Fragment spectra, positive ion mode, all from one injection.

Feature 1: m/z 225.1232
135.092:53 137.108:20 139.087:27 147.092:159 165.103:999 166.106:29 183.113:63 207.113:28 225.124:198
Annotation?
Likely formula C11H16N2O3 ([M+H]+, ion C11H17N2O3+). (p = 0.94). Observed at 454 s.

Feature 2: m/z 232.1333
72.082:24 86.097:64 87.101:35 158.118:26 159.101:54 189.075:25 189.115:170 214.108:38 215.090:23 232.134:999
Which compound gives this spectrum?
Ion formula C14H18NO2+; adduct and structure open. (p = 1.00). Observed at 461 s.

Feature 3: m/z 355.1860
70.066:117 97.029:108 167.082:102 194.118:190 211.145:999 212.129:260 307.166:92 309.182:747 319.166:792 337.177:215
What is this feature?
Ion formula C17H27N2O6+; adduct and structure open. (p = 0.97). Observed at 456 s.

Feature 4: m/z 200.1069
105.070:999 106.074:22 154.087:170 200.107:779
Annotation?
Ion formula C13H14NO+; adduct and structure open. (p = 0.98). Observed at 459 s.
Ranked candidates for C13H14NO [M]+: 1-(2-phenylethyl)pyridin-1-ium-3-ol, Oc1ccc[n+](CCc2ccccc2)c1, p=15%; 1-[(3-methylphenyl)methyl]pyridin-1-ium-3-ol, Cc1cccc(C[n+]2cccc(O)c2)c1, p=14%; 1-[(2-methylphenyl)methyl]pyridin-1-ium-3-ol, Cc1ccccc1C[n+]1cccc(O)c1, p=4%; not listed, p=67%

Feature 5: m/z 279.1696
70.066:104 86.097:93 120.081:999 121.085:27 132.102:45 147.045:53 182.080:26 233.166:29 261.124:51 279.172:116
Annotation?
[M+H]+, C15H22N2O3, CC(C)CC(NC(=O)C(N)Cc1ccccc1)C(=O)O, H-Phe-Leu-OH [level 2] Ambiguous: Phenylalanylisoleucine (CCC(C)C(NC(=O)C(N)Cc1ccccc1)C(=O)O) fits too. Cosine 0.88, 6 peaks. Observed at 454 s.

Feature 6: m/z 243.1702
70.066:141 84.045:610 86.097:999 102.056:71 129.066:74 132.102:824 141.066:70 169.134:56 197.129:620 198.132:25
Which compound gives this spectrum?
Tentative composition C12H23N2O3+. (p = 0.83). Observed at 461 s.

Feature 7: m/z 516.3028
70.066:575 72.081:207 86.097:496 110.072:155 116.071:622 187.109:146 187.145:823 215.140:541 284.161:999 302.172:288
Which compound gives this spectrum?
Likely formula C23H41N5O8 ([M+H]+, ion C23H42N5O8+). (p = 0.98). Observed at 452 s.

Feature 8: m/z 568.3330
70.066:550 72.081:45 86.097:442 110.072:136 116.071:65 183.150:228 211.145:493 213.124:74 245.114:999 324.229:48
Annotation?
Likely formula C27H45N5O8 ([M+H]+, ion C27H46N5O8+). (p = 0.98). Observed at 458 s.

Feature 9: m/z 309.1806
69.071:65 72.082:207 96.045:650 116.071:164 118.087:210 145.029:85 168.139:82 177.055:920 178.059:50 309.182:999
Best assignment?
Ion formula C16H25N2O4+; adduct and structure open. (p = 0.96). Observed at 452 s.

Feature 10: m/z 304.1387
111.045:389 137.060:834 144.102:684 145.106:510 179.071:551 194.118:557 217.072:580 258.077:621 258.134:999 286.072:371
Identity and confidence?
Ion formula C13H22NO7+; adduct and structure open. (p = 0.98). Observed at 459 s.

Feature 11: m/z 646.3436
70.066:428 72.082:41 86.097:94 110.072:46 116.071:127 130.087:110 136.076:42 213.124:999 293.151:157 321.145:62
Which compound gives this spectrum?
Ion formula C32H48N5O9+; adduct and structure open. (p = 0.91). Observed at 458 s.

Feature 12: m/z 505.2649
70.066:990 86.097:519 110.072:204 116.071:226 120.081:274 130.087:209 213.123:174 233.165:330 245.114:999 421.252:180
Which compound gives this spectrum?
Likely formula C25H36N4O7 ([M+H]+, ion C25H37N4O7+). (p = 1.00). Observed at 457 s.

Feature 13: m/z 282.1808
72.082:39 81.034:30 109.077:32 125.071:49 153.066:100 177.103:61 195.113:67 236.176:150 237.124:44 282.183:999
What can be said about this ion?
Likely formula C14H23N3O3 ([M+H]+, ion C14H24N3O3+). (p = 0.84). Observed at 454 s.

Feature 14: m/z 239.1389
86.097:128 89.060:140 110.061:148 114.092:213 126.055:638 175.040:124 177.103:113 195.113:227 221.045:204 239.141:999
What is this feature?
Tentative composition C12H19N2O3+. (p = 0.90). Observed at 456 s.

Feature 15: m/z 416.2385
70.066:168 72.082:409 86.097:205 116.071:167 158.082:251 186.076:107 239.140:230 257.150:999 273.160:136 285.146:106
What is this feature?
Likely formula C19H33N3O7 ([M+H]+, ion C19H34N3O7+). (p = 0.97). Observed at 454 s.

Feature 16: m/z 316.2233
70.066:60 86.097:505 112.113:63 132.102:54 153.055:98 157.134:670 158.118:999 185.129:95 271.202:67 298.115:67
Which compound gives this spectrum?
Likely formula C15H29N3O4 ([M+H]+, ion C15H30N3O4+). (p = 0.99). Observed at 460 s.

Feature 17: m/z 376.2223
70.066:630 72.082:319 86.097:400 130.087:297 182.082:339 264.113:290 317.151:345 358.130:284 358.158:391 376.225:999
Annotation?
Ion formula C20H30N3O4+; adduct and structure open. This ion alone may not settle the call. (p = 0.91). Observed at 454 s.

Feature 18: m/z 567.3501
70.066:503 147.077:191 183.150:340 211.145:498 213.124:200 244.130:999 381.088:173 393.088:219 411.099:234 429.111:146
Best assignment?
Likely formula C27H46N6O7 ([M+H]+, ion C27H47N6O7+). (p = 1.00). Observed at 452 s.

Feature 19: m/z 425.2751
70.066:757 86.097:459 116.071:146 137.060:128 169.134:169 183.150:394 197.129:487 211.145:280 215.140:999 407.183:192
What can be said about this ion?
Likely formula C21H36N4O5 ([M+H]+, ion C21H37N4O5+). (p = 1.00). Observed at 456 s.

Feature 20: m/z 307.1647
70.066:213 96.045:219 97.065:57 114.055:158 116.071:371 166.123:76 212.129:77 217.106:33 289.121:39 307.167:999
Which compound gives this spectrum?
Ion formula C16H23N2O4+; adduct and structure open. (p = 0.94). Observed at 457 s.

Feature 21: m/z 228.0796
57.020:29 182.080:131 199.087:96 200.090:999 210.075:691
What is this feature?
Unassigned. Observed at 455 s.

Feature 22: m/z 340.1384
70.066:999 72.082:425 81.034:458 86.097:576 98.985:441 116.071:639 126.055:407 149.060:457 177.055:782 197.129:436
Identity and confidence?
Likely formula C16H21NO7 ([M+H]+, ion C16H22NO7+). (p = 0.92). Observed at 457 s.

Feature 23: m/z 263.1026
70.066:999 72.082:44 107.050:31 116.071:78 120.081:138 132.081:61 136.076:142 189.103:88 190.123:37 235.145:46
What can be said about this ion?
Likely formula C13H14N2O4 ([M+H]+, ion C13H15N2O4+). (p = 0.82). Observed at 453 s.

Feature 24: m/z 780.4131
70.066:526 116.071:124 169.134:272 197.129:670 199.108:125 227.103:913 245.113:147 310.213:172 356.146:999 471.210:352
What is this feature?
Likely formula C36H57N7O12 ([M+H]+, ion C36H58N7O12+). (p = 0.97). Observed at 460 s.

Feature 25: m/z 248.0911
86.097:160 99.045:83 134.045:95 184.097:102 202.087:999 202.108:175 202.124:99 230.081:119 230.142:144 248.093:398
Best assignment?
Ion formula C13H14NO4+; adduct and structure open. (p = 1.00). Observed at 460 s.

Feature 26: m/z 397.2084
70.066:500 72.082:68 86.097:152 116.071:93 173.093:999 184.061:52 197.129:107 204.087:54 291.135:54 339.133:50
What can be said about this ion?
Likely formula C18H28N4O6 ([M+H]+, ion C18H29N4O6+). (p = 0.91). Observed at 455 s.

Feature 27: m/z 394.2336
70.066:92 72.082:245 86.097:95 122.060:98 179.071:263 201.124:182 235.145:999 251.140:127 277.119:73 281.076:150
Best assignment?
Likely formula C20H31N3O5 ([M+H]+, ion C20H32N3O5+). (p = 0.99). Observed at 456 s.

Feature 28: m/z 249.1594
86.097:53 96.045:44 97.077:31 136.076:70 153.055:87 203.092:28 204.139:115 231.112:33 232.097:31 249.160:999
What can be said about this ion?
Ion formula C14H21N2O2+; adduct and structure open. This ion alone may not settle the call. (p = 0.94). Observed at 461 s.

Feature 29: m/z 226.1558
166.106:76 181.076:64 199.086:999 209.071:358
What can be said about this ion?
No annotation. Observed at 458 s.

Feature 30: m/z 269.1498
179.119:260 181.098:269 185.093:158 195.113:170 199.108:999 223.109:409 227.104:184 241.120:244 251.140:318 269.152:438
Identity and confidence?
Tentative composition C13H21N2O4+. (p = 0.78). Observed at 461 s.

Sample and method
Source given for the study: cereal vinegar sediment (food)
Acquired on: Q Exactive HF-X
Run details: extract: 80% methanol; material: cereal vinegar sediment; method: positive mode, HSS T3, Q Exactive HF-X
Study: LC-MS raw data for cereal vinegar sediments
